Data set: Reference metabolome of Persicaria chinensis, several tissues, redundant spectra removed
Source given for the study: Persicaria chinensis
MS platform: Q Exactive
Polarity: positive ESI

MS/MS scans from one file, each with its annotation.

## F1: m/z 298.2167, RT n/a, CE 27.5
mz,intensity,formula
79.0551,95,C6H7+
81.0707,46,C6H9+
91.0548,42,C7H7+
93.0705,210,C7H9+
103.0546,53,C8H7+
105.0704,999,C8H9+
107.0859,61,C8H11+
122.0968,49,C8H12N+
135.1170,129,C10H15+
164.1435,43,C11H18N+
256.2062,262,C18H26N+ (C2H2O lost)
298.2166,637,C20H28NO+ (precursor)
Annotation: C20H28NO+; most likely C20H27NO as [M+H]+. No structure assigned.

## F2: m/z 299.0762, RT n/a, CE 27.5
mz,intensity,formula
79.0186,44,C5H3O+
143.0340,63,C6H7O4+
153.0184,999,C7H5O4+
Annotation: Composition C13H15O8+; not identified further. Class: Benzene and substituted derivatives.
Ranked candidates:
- O=C(OC1COC2C(O)COC12)c1cc(O)c(O)c(O)c1 as [M+H]+: 8%
- CC1OC(O)C(OC(=O)c2cc(O)c(O)c(O)c2)C(O)C1O as [M+H-H2O]+ (in silico): 6%
- CC(O)C(O)C(O)C(C=O)OC(=O)c1cc(O)c(O)c(O)c1 as [M+H-H2O]+ (in silico): 6%
- CC1OC(O)C(O)C(OC(=O)c2cc(O)c(O)c(O)c2)C1O as [M+H-H2O]+: 5%
- not listed: 75%

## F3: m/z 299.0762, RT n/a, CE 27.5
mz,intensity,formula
79.0185,42,C5H3O+
143.0339,68,C6H7O4+
153.0183,999,C7H5O4+
207.0288,46,C10H7O5+ (C3H8O3 lost)
Annotation: Composition C13H15O8+; not identified further. Class: Benzene and substituted derivatives.
Ranked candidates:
- O=C(OC1COC2C(O)COC12)c1cc(O)c(O)c(O)c1 as [M+H]+: 8%
- CC1OC(O)C(OC(=O)c2cc(O)c(O)c(O)c2)C(O)C1O as [M+H-H2O]+ (in silico): 6%
- CC(O)C(O)C(O)C(C=O)OC(=O)c1cc(O)c(O)c(O)c1 as [M+H-H2O]+ (in silico): 6%
- CC1OC(O)C(O)C(OC(=O)c2cc(O)c(O)c(O)c2)C1O as [M+H-H2O]+: 5%
- not listed: 75%

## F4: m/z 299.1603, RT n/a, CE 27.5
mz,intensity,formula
58.0660,101,C3H8N+
69.0707,60,C5H9+
96.0814,160,C6H10N+
107.0496,78,C7H7O+
112.0761,126,C6H10NO+
121.0649,40,C8H9O+
124.0760,149,C7H10NO+
140.0707,999,C7H10NO2+
150.0551,122,C8H8NO2+
168.0658,130,C8H10NO3+
299.1611,53,C14H23N2O5+ (precursor)
Annotation: C14H23N2O5+; most likely C14H22N2O5 as [M+H]+. No structure assigned.

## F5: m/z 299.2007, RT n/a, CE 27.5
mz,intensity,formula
81.0707,63,C6H9+
91.0549,276,C7H7+
93.0705,62,C7H9+
95.0861,96,C7H11+
105.0704,248,C8H9+
107.0860,79,C8H11+
116.0626,76,
119.0494,87,C8H7O+
119.0858,182,C9H11+
121.1013,63,C9H13+
129.0703,86,C10H9+
131.0857,437,C10H11+
145.1013,53,C11H13+
157.1013,56,C12H13+
159.0806,999,C11H11O+
171.1170,61,C13H15+
281.1900,198,C20H25O+ (H2O lost)
299.2006,450,C20H27O2+ (precursor)
Annotation: Composition C20H27O2+; not identified further.

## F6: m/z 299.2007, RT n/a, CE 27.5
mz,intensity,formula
55.0552,76,C4H7+
67.0551,135,C5H7+
81.0706,124,C6H9+
91.0549,344,C7H7+
93.0706,127,C7H9+
95.0862,258,C7H11+
105.0704,324,C8H9+
107.0860,125,C8H11+
109.1016,92,C8H13+
119.0498,95,C8H7O+
119.0858,181,C9H11+
129.0701,91,C10H9+
131.0857,422,C10H11+
157.1017,79,C12H13+
159.0806,999,C11H11O+
199.1120,72,C14H15O+
281.1906,213,C20H25O+ (H2O lost)
299.2007,489,C20H27O2+ (precursor)
Annotation: Composition C20H27O2+; not identified further.

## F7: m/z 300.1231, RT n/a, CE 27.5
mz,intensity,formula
89.0392,56,C7H5+
91.0548,65,C7H7+ benzyl/tropylium
93.0705,97,C7H9+
103.0547,84,C8H7+
117.0339,80,C8H5O+
121.0651,523,C8H9O+
135.0442,159,C8H7O2+
145.0285,110,C9H5O2+
163.0391,999,C9H7O3+ caffeoyl acylium
300.1231,161,C17H18NO4+ (precursor)
Annotation: n-trans-caffeoyltyramine, C17H17NO4, [M+H]+, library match (level 2). SMILES C(CNC(=O)C=Cc1ccc(O)c(O)c1)c1ccc(O)cc1. Belongs to Phenylpropanoids and polyketides > Cinnamic acids and derivatives.

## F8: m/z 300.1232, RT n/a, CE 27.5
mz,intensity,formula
89.0392,55,C7H5+
91.0548,99,C7H7+ benzyl/tropylium
93.0705,107,C7H9+
103.0547,88,C8H7+
117.0338,86,C8H5O+
119.0495,46,
121.0651,556,C8H9O+
135.0442,163,C8H7O2+
145.0285,112,C9H5O2+
147.0441,177,
163.0390,999,C9H7O3+ caffeoyl acylium
300.1230,178,C17H18NO4+ (precursor)
Annotation: n-trans-caffeoyltyramine, C17H17NO4, [M+H]+, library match (level 2). SMILES c1(O)ccc(C=CC(=O)NCCc2ccc(O)cc2)cc1O Regioisomers cannot be ruled out by MS2. (Phenylpropanoids and polyketides / Cinnamic acids and derivatives)

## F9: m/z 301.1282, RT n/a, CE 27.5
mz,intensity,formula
55.0188,74,C3H3O+
65.0394,54,C5H5+
73.0292,490,C3H5O2+
95.0497,115,C6H7O+
110.0366,58,
123.0444,189,C7H7O2+
125.0235,42,C6H5O3+
139.0391,109,C7H7O3+
140.0468,829,C7H8O3+•
153.0545,60,C8H9O3+
155.0703,986,C8H11O3+
158.1176,186,
171.0655,46,C8H11O4+
173.0813,48,C8H13O4+
181.0496,999,C9H9O4+
209.0807,211,C11H13O4+ (C3H8O3 lost)
227.0915,462,C11H15O5+ (C3H6O2 lost)
301.1279,62,C14H21O7+ (precursor)
Annotation: C14H21O7+; most likely C14H20O7 as [M+H]+. No structure assigned. Class: Organooxygen compounds.
Ranked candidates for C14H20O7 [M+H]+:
- COc1cc(C(=O)CCO)cc(OC)c1OC(CO)CO (in silico): 8%
- COc1cc(C(=O)CCOCC(O)CO)cc(OC)c1O (in silico): 6%
- not listed: 86%

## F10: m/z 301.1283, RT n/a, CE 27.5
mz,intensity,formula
55.0188,74,C3H3O+
65.0395,59,C5H5+
73.0292,464,C3H5O2+
95.0498,114,C6H7O+
110.0365,42,
121.0650,42,C8H9O+
123.0443,180,C7H7O2+
140.0470,779,C7H8O3+•
149.0599,104,C9H9O2+
151.0390,43,C8H7O3+
153.0549,50,C8H9O3+
155.0704,885,C8H11O3+
173.0809,61,C8H13O4+
177.0550,112,
181.0498,999,C9H9O4+
181.0830,47,
209.0807,191,C11H13O4+ (C3H8O3 lost)
227.0916,409,C11H15O5+ (C3H6O2 lost)
Annotation: C14H21O7+; most likely C14H20O7 as [M+H]+. No structure assigned. Class: Organooxygen compounds.
Ranked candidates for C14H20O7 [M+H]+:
- COc1cc(C(=O)CCO)cc(OC)c1OC(CO)CO (in silico): 8%
- COc1cc(C(=O)CCOCC(O)CO)cc(OC)c1O (in silico): 6%
- not listed: 86%

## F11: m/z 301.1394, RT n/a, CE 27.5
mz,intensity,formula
69.0707,215,C5H9+
72.0816,123,C4H10N+
84.0451,999,C4H6NO+
86.0971,85,C5H12N+
130.0500,888,C5H8NO3+
139.0392,72,C7H7O3+
143.1182,72,C7H15N2O+
152.0343,116,C7H6NO3+
152.1071,131,C9H14NO+
170.0449,66,C7H8NO4+
172.0605,194,C7H10NO4+
188.0556,61,C7H10NO5+
198.0398,406,C8H8NO5+
215.1394,56,C10H19N2O3+ (C3H2O3 lost)
216.0503,206,C8H10NO6+ (C5H11N lost)
233.0766,66,C8H13N2O6+ (C5H8 lost)
257.1494,81,C12H21N2O4+ (CO2 lost)
301.1396,261,C13H21N2O6+ (precursor)
Annotation: C13H21N2O6+; most likely C13H20N2O6 as [M+H]+. No structure assigned. Class: Carboxylic acids and derivatives.

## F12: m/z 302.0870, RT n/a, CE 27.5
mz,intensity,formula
85.0291,75,C4H5O2+
140.0343,999,C6H6NO3+
189.0544,43,C11H9O3+
210.0617,44,C6H12NO7+ (C6H4O lost)
231.0767,138,
249.0873,66,
Annotation: C12H16NO8+; most likely C12H15NO8 as [M+H]+. No structure assigned.
Ranked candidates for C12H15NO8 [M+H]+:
- O=C(O)c1cn(C2OC(CO)C(O)C(O)C2O)ccc1=O (in silico): 10%
- O=C(O)c1cnccc1OC1OC(CO)C(O)C(O)C1O: 7%
- not listed: 83%
